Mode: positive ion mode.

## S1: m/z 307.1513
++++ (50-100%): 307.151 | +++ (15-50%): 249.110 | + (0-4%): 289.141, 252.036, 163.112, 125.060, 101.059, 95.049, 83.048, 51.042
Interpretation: Ion C15H24NaO5+, likely [M+Na]+ of C15H24O5; structure open. Retention 2.8 min.
Candidates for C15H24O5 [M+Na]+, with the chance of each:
  CCCC1CC2OC(C)(C)OC2C=CC(O)CC(=O)O1 0.26
  Dihydroartemisinin, CC1CCC2C(C)C(O)OC3OC4(C)CCC1C32OO4 0.08
  CC(=O)CC(O)C1(C)CCC2OC(C)(C=O)CCC2O1 0.07
  none of these 0.59
Peak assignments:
  m/z 83.048 C5H7O+
  m/z 95.049 C6H7O+
  m/z 101.059 C5H9O2+
  m/z 125.060 C7H9O2+ loss of C8H15NaO3
  m/z 163.112 C11H15O+ loss of C4H9NaO4
  m/z 249.110 C12H18NaO4+ loss of C3H6O
  m/z 289.141 C15H22NaO4+ loss of H2O
  m/z 307.151 precursor

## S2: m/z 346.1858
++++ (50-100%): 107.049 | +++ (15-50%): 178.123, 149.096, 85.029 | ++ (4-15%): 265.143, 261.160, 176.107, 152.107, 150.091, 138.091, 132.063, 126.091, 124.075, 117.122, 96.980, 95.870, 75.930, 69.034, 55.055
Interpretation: Composition C16H28NO7+; not identified further. Retention 2.6 min.
Peak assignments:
  m/z 55.055 C4H7+
  m/z 69.034 C4H5O+
  m/z 85.029 C4H5O2+
  m/z 107.049 C7H7O+
  m/z 149.096 C10H13O+ loss of C6H15NO6
  m/z 150.091 C9H12NO+ loss of C7H16O6
  m/z 152.107 C9H14NO+ loss of C7H14O6
  m/z 176.107 C11H14NO+ loss of C5H14O6
  m/z 178.123 C11H16NO+ loss of C5H12O6
  m/z 265.143 C15H21O4+ loss of CH7NO3

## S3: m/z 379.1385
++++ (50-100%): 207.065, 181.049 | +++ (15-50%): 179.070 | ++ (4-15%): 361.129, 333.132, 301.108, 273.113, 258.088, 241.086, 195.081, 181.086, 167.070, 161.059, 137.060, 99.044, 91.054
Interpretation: Ion C19H23O8+, likely [M+H]+ of C19H22O8; structure open. Retention 3.0 min.
Candidates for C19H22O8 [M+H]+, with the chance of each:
  COc1cc(C(=O)C(CO)c2cc(OC)c(O)c(OC)c2)cc(OC)c1O 0.19
  COc1cc(C(=O)C(CO)Oc2c(OC)cccc2OC)cc(OC)c1O 0.07
  none of these 0.74
Peak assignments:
  m/z 91.054 C7H7+
  m/z 99.044 C5H7O2+
  m/z 137.060 C8H9O2+
  m/z 161.059 C10H9O2+
  m/z 167.070 C9H11O3+
  m/z 179.070 C10H11O3+
  m/z 181.049 C9H9O4+ loss of C10H14O4
  m/z 181.086 C10H13O3+ loss of C9H10O5
  m/z 207.065 C11H11O4+ loss of C8H12O4
  m/z 241.086 C15H13O3+ loss of C4H10O5
  m/z 333.132 C18H21O6+ loss of CH2O2
  m/z 361.129 C19H21O7+ loss of H2O

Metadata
Source given for the study: environmental samples
MS platform: Q Exactive
Method: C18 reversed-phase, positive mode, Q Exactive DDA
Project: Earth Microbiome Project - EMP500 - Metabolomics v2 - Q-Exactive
